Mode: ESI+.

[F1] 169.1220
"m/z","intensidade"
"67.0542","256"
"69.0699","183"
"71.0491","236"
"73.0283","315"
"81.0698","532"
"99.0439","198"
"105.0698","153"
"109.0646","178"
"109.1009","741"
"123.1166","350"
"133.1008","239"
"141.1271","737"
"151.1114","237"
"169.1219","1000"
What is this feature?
The ion is C10H17O2+. Estimated probability 1.00. Retention time: 677 s.
Assigned peaks: 67.0542 C5H7+; 69.0699 C5H9+; 71.0491 C4H7O+ loss of C6H10O; 73.0283 C3H5O2+ loss of C7H12; 81.0698 C6H9+ loss of C4H8O2; 99.0439 C5H7O2+ loss of C5H10; 105.0698 C8H9+ loss of C2H8O2; 109.0646 C7H9O+ loss of C3H8O; 109.1009 C8H13+ loss of C2H4O2; 123.1166 C9H15+ loss of CH2O2; 133.1008 C10H13+ loss of 2 H2O; 141.1271 C9H17O+ loss of CO; 151.1114 C10H15O+ loss of H2O; 169.1219 C10H17O2+ (precursor)

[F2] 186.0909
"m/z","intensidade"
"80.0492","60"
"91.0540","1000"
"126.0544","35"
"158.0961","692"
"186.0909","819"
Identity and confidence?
The ion is C12H12NO+. Estimated probability 1.00. Retention time: 678 s.
Assigned peaks: 80.0492 C5H6N+; 91.0540 C7H7+ loss of C5H5NO; 158.0961 C11H12N+ loss of CO; 186.0909 C12H12NO+ (precursor)

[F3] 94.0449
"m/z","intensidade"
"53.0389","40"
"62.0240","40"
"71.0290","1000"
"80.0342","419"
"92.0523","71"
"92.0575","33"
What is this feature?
Unknown. Retention time: 679 s.

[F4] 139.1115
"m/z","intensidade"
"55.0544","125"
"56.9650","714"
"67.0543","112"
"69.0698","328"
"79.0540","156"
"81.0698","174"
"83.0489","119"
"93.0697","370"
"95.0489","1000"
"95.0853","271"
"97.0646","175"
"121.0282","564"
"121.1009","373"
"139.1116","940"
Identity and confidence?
The ion is C9H15O+. Estimated probability 1.00. Retention time: 679 s.
Assigned peaks: 55.0544 C4H7+ loss of C5H8O; 67.0543 C5H7+ loss of C4H8O; 69.0698 C5H9+ loss of C4H6O; 79.0540 C6H7+ loss of C3H8O; 81.0698 C6H9+ loss of C3H6O; 83.0489 C5H7O+ loss of C4H8; 93.0697 C7H9+ loss of C2H6O; 95.0489 C6H7O+ loss of C3H8; 95.0853 C7H11+ loss of C2H4O; 97.0646 C6H9O+ loss of C3H6; 121.1009 C9H13+ loss of H2O; 139.1116 C9H15O+ (precursor)

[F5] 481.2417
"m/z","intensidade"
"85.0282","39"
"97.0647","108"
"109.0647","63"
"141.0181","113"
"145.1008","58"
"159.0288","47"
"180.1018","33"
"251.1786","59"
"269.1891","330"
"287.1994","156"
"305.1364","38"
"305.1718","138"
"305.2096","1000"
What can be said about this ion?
Ion C25H37O9+, likely [M+H]+ of C25H36O9; structure open. Class: Steroids and steroid derivatives. Estimated probability 0.97. Retention time: 679 s.
Assigned peaks: 97.0647 C6H9O+; 109.0647 C7H9O+; 141.0181 C6H5O4+; 145.1008 C11H13+; 159.0288 C6H7O5+; 251.1786 C19H23+; 269.1891 C19H25O+; 287.1994 C19H27O2+; 305.2096 C19H29O3+

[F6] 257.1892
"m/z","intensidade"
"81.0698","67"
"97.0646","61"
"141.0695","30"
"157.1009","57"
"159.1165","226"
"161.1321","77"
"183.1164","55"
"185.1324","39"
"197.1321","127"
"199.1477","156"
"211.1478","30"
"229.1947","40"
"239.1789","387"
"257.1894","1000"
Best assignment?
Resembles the [M+H-H2O]+ spectrum of Dehydroepiandrosterone (CC12CCC3C(CC=C4CC(O)CCC43C)C1CCC2=O, m/z 271.2056); the precursor differs by -CH2. (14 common, 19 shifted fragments) Ion formula C18H25O+. The formula is firmer than the structure. Retention time: 679 s.
Assigned peaks: 81.0698 C6H9+; 97.0646 C6H9O+; 141.0695 C11H9+; 157.1009 C12H13+; 159.1165 C12H15+ loss of C6H10O; 161.1321 C12H17+ loss of C6H8O; 183.1164 C14H15+ loss of C4H10O; 185.1324 C14H17+ loss of C4H8O; 197.1321 C15H17+ loss of C3H8O; 199.1477 C15H19+ loss of C3H6O; 211.1478 C16H19+ loss of C2H6O; 229.1947 C17H25+ loss of CO; 239.1789 C18H23+ loss of H2O; 257.1894 C18H25O+ (precursor)

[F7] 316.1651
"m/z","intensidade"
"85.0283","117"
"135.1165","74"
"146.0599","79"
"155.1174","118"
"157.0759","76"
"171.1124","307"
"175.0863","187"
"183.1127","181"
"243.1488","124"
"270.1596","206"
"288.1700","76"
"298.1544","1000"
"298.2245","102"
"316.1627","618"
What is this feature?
[M+H]+ of C17H21N3O3; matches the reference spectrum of CC(C)CC1NC(=O)C2CC3(O)c4ccccc4NC3N2C1=O. Stereochemistry is not determined. Retention time: 682 s.
Assigned peaks: 146.0599 C9H8NO+; 155.1174 C8H15N2O+; 157.0759 C10H9N2+; 171.1124 C8H15N2O2+; 175.0863 C10H11N2O+; 183.1127 C9H15N2O2+; 243.1488 C15H19N2O+ loss of C2H3NO2; 270.1596 C16H20N3O+ loss of CH2O2; 288.1700 C16H22N3O2+ loss of CO; 298.1544 C17H20N3O2+ loss of H2O; 316.1627 C17H22N3O3+ (precursor)

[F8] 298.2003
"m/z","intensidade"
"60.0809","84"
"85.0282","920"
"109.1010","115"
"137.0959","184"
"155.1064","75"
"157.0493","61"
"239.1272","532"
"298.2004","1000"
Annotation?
Level 3: CAR 9:2 | C16H27NO4 | [M+H]+. Retention time: 683 s.
Assigned peaks: 60.0809 C3H10N+; 85.0282 C4H5O2+; 109.1010 C8H13+; 137.0959 C9H13O+; 155.1064 C9H15O2+; 157.0493 C7H9O4+; 239.1272 C13H19O4+ loss of C3H9N; 298.2004 C16H28NO4+ (precursor)

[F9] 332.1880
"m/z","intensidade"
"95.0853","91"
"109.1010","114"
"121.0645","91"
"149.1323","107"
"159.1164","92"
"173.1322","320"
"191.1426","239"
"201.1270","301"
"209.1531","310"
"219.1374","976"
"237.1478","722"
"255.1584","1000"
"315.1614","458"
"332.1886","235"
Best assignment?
The ion is C16H30NO4S+. Estimated probability 0.90. Retention time: 683 s.
Assigned peaks: 95.0853 C7H11+; 109.1010 C8H13+; 121.0645 C8H9O+; 149.1323 C11H17+; 159.1164 C12H15+; 173.1322 C13H17+; 191.1426 C13H19O+; 201.1270 C14H17O+; 209.1531 C13H21O2+; 219.1374 C14H19O2+; 237.1478 C14H21O3+ loss of C2H9NOS; 255.1584 C14H23O4+ loss of C2H7NS; 315.1614 C16H27O4S+ loss of NH3; 332.1886 C16H30NO4S+ (precursor)

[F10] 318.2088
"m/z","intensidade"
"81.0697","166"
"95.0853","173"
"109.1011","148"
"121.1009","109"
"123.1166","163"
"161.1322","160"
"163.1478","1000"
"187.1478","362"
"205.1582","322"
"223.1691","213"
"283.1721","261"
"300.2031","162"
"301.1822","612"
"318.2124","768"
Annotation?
Unknown. Retention time: 686 s.

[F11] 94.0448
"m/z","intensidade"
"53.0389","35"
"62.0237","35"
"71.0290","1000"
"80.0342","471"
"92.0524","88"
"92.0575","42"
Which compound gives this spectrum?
Unknown. Retention time: 687 s.

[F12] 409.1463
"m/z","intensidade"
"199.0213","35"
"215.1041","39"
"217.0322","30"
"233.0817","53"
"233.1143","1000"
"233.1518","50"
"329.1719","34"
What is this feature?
Ion C18H26NaO9+, likely [M+Na]+ of C18H26O9; structure open. Estimated probability 0.93. Retention time: 690 s.
Assigned peaks: 233.1143 C12H18NaO3+; 233.1518 C13H22NaO2+

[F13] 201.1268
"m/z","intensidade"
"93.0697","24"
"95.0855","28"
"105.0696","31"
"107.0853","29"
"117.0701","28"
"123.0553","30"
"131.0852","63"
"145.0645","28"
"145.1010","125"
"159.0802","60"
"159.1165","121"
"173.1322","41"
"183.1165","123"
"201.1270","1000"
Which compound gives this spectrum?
The ion is C14H17O+. Estimated probability 1.00. Retention time: 690 s.
Assigned peaks: 93.0697 C7H9+; 95.0855 C7H11+; 105.0696 C8H9+ loss of C6H8O; 107.0853 C8H11+ loss of C6H6O; 117.0701 C9H9+ loss of C5H8O; 131.0852 C10H11+ loss of C4H6O; 145.0645 C10H9O+ loss of C4H8; 145.1010 C11H13+ loss of C3H4O; 159.0802 C11H11O+ loss of C3H6; 159.1165 C12H15+ loss of C2H2O; 173.1322 C13H17+ loss of CO; 183.1165 C14H15+ loss of H2O; 201.1270 C14H17O+ (precursor)

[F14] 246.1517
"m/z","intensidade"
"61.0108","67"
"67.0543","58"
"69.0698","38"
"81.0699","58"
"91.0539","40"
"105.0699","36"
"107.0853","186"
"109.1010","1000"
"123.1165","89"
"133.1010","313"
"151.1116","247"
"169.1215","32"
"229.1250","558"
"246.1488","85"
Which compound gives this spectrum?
The ion is C12H24NO2S+. Estimated probability 0.97. Retention time: 691 s.
Assigned peaks: 61.0108 C2H5S+; 67.0543 C5H7+; 81.0699 C6H9+; 91.0539 C7H7+; 107.0853 C8H11+; 109.1010 C8H13+; 123.1165 C9H15+; 133.1010 C10H13+; 151.1116 C10H15O+ loss of C2H9NOS; 229.1250 C12H21O2S+ loss of NH3

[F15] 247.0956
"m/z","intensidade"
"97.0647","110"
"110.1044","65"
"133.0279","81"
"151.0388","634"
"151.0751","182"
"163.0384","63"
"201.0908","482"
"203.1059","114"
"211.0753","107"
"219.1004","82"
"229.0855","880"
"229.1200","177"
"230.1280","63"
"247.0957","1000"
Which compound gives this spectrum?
The ion is C14H15O4+. Estimated probability 1.00. Retention time: 691 s.
Assigned peaks: 97.0647 C6H9O+; 133.0279 C8H5O2+; 151.0388 C8H7O3+ loss of C6H8O; 151.0751 C9H11O2+ loss of C5H4O2; 163.0384 C9H7O3+ loss of C5H8O; 201.0908 C13H13O2+ loss of CH2O2; 203.1059 C13H15O2+ loss of CO2; 211.0753 C14H11O2+ loss of 2 H2O; 219.1004 C13H15O3+ loss of CO; 229.0855 C14H13O3+ loss of H2O; 247.0957 C14H15O4+ (precursor)

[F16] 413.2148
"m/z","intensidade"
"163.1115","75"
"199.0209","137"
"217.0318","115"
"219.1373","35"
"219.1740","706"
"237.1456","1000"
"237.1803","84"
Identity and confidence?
Unknown. Retention time: 692 s.

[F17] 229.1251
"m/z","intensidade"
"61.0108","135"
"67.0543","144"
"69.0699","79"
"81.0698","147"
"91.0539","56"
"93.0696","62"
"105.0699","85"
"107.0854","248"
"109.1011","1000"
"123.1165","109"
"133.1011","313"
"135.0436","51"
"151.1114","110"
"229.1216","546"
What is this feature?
Unassigned. Retention time: 692 s.

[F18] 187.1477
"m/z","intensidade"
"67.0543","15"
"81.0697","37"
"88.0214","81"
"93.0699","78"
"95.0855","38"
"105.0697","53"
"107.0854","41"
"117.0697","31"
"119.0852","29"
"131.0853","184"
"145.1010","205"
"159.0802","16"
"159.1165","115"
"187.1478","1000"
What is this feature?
The ion is C14H19+. Estimated probability 1.00. Retention time: 696 s.
Assigned peaks: 67.0543 C5H7+; 81.0697 C6H9+; 93.0699 C7H9+ loss of C7H10; 95.0855 C7H11+ loss of C7H8; 105.0697 C8H9+ loss of C6H10; 107.0854 C8H11+ loss of C6H8; 117.0697 C9H9+ loss of C5H10; 119.0852 C9H11+ loss of C5H8; 131.0853 C10H11+ loss of C4H8; 145.1010 C11H13+ loss of C3H6; 159.1165 C12H15+ loss of C2H4; 187.1478 C14H19+ (precursor)

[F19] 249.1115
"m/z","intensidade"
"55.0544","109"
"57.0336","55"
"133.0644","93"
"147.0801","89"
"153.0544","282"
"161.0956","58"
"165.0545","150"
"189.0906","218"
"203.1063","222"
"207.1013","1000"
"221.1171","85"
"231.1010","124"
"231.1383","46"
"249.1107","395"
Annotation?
The ion is C14H17O4+. Estimated probability 1.00. Retention time: 697 s.
Assigned peaks: 55.0544 C4H7+; 57.0336 C3H5O+; 133.0644 C9H9O+; 147.0801 C10H11O+; 153.0544 C8H9O3+ loss of C6H8O; 161.0956 C11H13O+ loss of C3H4O3; 165.0545 C9H9O3+ loss of C5H8O; 189.0906 C12H13O2+ loss of C2H4O2; 203.1063 C13H15O2+ loss of CH2O2; 207.1013 C12H15O3+ loss of C2H2O; 221.1171 C13H17O3+ loss of CO; 231.1010 C14H15O3+ loss of H2O; 249.1107 C14H17O4+ (precursor)

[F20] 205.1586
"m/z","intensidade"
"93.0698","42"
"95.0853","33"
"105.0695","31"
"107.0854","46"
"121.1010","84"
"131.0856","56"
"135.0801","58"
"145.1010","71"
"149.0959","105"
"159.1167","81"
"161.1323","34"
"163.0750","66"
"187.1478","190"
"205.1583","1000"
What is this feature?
The ion is C14H21O+. Estimated probability 1.00. Retention time: 697 s.
Assigned peaks: 93.0698 C7H9+; 95.0853 C7H11+; 105.0695 C8H9+; 107.0854 C8H11+ loss of C6H10O; 121.1010 C9H13+ loss of C5H8O; 131.0856 C10H11+ loss of C4H10O; 135.0801 C9H11O+ loss of C5H10; 145.1010 C11H13+ loss of C3H8O; 149.0959 C10H13O+ loss of C4H8; 159.1167 C12H15+ loss of C2H6O; 161.1323 C12H17+ loss of C2H4O; 187.1478 C14H19+ loss of H2O; 205.1583 C14H21O+ (precursor)

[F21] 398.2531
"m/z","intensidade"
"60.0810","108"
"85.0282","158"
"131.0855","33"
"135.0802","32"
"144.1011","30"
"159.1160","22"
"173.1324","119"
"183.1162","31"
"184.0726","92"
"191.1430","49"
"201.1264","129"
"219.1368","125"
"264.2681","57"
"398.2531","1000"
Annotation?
acylcarnitine; CAR 14:3;O2; C21H35NO6; [M+H]+. Retention time: 701 s.
Assigned peaks: 60.0810 C3H10N+; 85.0282 C4H5O2+; 131.0855 C10H11+; 135.0802 C9H11O+; 144.1011 C7H14NO2+; 159.1160 C12H15+; 173.1324 C13H17+; 183.1162 C14H15+; 184.0726 C9H12O4+•; 191.1430 C13H19O+; 201.1264 C14H17O+; 219.1368 C14H19O2+; 264.2681 C18H34N+; 398.2531 C21H36NO6+ (precursor)

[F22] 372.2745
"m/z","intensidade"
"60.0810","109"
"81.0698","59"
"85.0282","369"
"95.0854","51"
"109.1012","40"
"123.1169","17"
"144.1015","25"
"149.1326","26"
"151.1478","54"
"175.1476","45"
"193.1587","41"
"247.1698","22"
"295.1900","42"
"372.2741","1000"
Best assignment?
CAR 13:1;O, C20H37NO5, [M+H]+; acylcarnitine by its class-specific fragments. Retention time: 702 s.
Assigned peaks: 60.0810 C3H10N+; 81.0698 C6H9+; 85.0282 C4H5O2+; 95.0854 C7H11+; 109.1012 C8H13+; 123.1169 C9H15+; 144.1015 C7H14NO2+; 149.1326 C11H17+; 151.1478 C11H19+; 175.1476 C13H19+; 193.1587 C13H21O+; 295.1900 C17H27O4+ loss of C3H11NO; 372.2741 C20H38NO5+ (precursor)

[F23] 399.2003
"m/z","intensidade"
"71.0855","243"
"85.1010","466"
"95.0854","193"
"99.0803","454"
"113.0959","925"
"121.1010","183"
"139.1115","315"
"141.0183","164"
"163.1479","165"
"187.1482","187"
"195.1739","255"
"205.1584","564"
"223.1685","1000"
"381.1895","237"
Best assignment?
The ion is C20H31O8+. Estimated probability 0.93. Retention time: 702 s.
Assigned peaks: 71.0855 C5H11+; 85.1010 C6H13+; 95.0854 C7H11+; 99.0803 C6H11O+; 113.0959 C7H13O+; 121.1010 C9H13+; 139.1115 C9H15O+; 141.0183 C6H5O4+; 163.1479 C12H19+; 187.1482 C14H19+; 195.1739 C13H23O+; 205.1584 C14H21O+; 223.1685 C14H23O2+; 381.1895 C20H29O7+ loss of H2O

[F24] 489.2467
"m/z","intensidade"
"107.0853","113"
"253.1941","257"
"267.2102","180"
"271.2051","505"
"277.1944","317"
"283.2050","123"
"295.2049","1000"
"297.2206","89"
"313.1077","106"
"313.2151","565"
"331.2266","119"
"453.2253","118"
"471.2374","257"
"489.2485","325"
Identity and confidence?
The ion is C27H37O8+. Estimated probability 0.95. Retention time: 703 s.
Assigned peaks: 107.0853 C8H11+; 253.1941 C19H25+; 267.2102 C20H27+; 271.2051 C19H27O+; 277.1944 C21H25+; 283.2050 C20H27O+; 295.2049 C21H27O+; 297.2206 C21H29O+; 313.1077 C18H17O5+; 313.2151 C21H29O2+; 331.2266 C21H31O3+; 453.2253 C27H33O6+ loss of 2 H2O; 471.2374 C27H35O7+ loss of H2O; 489.2485 C27H37O8+ (precursor)

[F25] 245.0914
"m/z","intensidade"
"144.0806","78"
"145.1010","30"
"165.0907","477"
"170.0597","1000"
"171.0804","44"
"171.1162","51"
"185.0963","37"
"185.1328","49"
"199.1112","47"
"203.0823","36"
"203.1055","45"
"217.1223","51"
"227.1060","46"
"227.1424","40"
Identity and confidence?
Ion C13H13N2O3+, likely [M+H]+ of C13H12N2O3; structure open. Class: Carboxylic acids and derivatives. Estimated probability 0.92. Retention time: 703 s.
Structure candidates for C13H12N2O3 [M+H]+, most likely first: Indolyl-3-acryloylglycine, O=C(O)CNC(=O)C=Cc1c[nH]c2ccccc12 (0.36); 2-[3-(1H-indol-2-yl)prop-2-enoylamino]acetic acid, O=C(O)CNC(=O)C=Cc1cc2ccccc2[nH]1 (0.24); none of these (0.40)
Assigned peaks: 144.0806 C10H10N+; 170.0597 C11H8NO+ loss of C2H5NO2; 171.0804 C12H11O+ loss of CH2N2O2

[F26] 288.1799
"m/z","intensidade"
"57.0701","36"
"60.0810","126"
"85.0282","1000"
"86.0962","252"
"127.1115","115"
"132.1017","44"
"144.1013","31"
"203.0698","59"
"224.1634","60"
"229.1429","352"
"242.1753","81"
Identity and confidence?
Fragments are those of a acylcarnitine. Mass fits CAR 7:1;O, C14H25NO5, as [M+H]+. The places of the oxygens and of any double bond are not determined. Retention time: 704 s.
Assigned peaks: 60.0810 C3H10N+; 85.0282 C4H5O2+; 86.0962 C5H12N+; 127.1115 C8H15O+; 132.1017 C6H14NO2+; 224.1634 C13H22NO2+ loss of CH2O2 + H2O; 229.1429 C12H21O4+ loss of C2H5NO; 242.1753 C13H24NO3+ loss of CH2O2

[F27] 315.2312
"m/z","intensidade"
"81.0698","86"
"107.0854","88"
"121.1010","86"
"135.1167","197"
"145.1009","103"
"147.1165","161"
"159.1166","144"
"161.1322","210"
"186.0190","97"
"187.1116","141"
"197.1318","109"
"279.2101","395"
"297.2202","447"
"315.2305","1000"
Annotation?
The ion is C21H31O2+. Estimated probability 1.00. Retention time: 705 s.
Structure candidates, most likely first: CC(=O)C1CCC2(O)C3CCC4=CC(O)CCC4(C)C3CCC12C as [M+H-H2O]+ (0.04); 16-Dehydropregnenolone, CC(=O)C1=CCC2C3CC=C4CC(O)CCC4(C)C3CCC12C as [M+H]+ (0.04); 7alpha-hydroxypregnenolone, CC(=O)C1CCC2C3C(O)C=C4CC(O)CCC4(C)C3CCC12C as [M+H-H2O]+ (0.03); CC(=O)C1CCC2C3CC(O)C4CC(O)CCC4(C)C3=CCC12C as [M+H-H2O]+ (0.03); none of these (0.86)
Assigned peaks: 81.0698 C6H9+; 107.0854 C8H11+; 121.1010 C9H13+; 135.1167 C10H15+; 145.1009 C11H13+; 147.1165 C11H15+; 159.1166 C12H15+; 161.1322 C12H17+; 187.1116 C13H15O+; 197.1318 C15H17+; 279.2101 C21H27+ loss of 2 H2O; 297.2202 C21H29O+ loss of H2O; 315.2305 C21H31O2+ (precursor)

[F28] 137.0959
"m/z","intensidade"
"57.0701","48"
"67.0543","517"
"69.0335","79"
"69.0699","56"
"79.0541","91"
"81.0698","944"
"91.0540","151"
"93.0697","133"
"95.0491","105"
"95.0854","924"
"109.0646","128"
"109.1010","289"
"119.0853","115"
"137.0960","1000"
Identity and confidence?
Level 3: related to the [M+H]+ ion of Myrtenal, CC1(C)C2CC=C(C=O)C1C2, with -CH2 (-14.0157 Da). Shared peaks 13, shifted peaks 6. Likely C9H12O, observed as [M+H]+. Reads as one CH2 fewer (demethylated form or lower homolog). The link is tentative. Retention time: 705 s.
Assigned peaks: 57.0701 C4H9+ loss of C5H4O; 67.0543 C5H7+ loss of C4H6O; 69.0335 C4H5O+ loss of C5H8; 69.0699 C5H9+ loss of C4H4O; 79.0541 C6H7+ loss of C3H6O; 81.0698 C6H9+ loss of C3H4O; 91.0540 C7H7+ loss of C2H6O; 93.0697 C7H9+ loss of C2H4O; 95.0491 C6H7O+ loss of C3H6; 95.0854 C7H11+ loss of C2H2O; 109.0646 C7H9O+ loss of C2H4; 109.1010 C8H13+ loss of CO; 119.0853 C9H11+ loss of H2O; 137.0960 C9H13O+ (precursor)

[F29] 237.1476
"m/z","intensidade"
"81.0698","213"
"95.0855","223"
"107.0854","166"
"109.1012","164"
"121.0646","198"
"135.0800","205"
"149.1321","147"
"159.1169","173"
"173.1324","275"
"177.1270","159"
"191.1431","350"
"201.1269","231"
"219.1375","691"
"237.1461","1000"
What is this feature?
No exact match. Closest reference: parthenolide, C=C1C(=O)OC2C1CCC(C)=CCCC1(C)OC21 ([M+H]+ 249.1485), shifted by -12.0000 (-C). 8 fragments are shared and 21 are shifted. Likely C14H20O3, observed as [M+H]+. The link is tentative. Retention time: 707 s.
Assigned peaks: 81.0698 C6H9+; 95.0855 C7H11+; 107.0854 C8H11+; 109.1012 C8H13+; 121.0646 C8H9O+; 135.0800 C9H11O+; 149.1321 C11H17+ loss of C3H4O3; 159.1169 C12H15+ loss of C2H6O3; 173.1324 C13H17+ loss of CH2O2 + H2O; 177.1270 C12H17O+ loss of C2H4O2; 191.1431 C13H19O+ loss of CH2O2; 201.1269 C14H17O+ loss of 2 H2O; 219.1375 C14H19O2+ loss of H2O; 237.1461 C14H21O3+ (precursor)

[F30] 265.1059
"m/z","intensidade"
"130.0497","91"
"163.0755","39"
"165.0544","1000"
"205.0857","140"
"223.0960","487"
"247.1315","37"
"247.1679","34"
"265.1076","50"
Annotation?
The ion is C14H17O5+. Estimated probability 0.98. Retention time: 708 s.
Assigned peaks: 165.0544 C9H9O3+; 205.0857 C12H13O3+ loss of C2H4O2; 223.0960 C12H15O4+ loss of C2H2O; 265.1076 C14H17O5+ (precursor)

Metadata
Species: Homo sapiens
Run details: material: urine; method: LC-MS/MS positive, data-dependent MS2 setting IE2; treatment: smokers
Dataset: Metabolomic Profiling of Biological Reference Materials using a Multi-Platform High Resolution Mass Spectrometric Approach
Keywords: Metabolomics, Biofluid
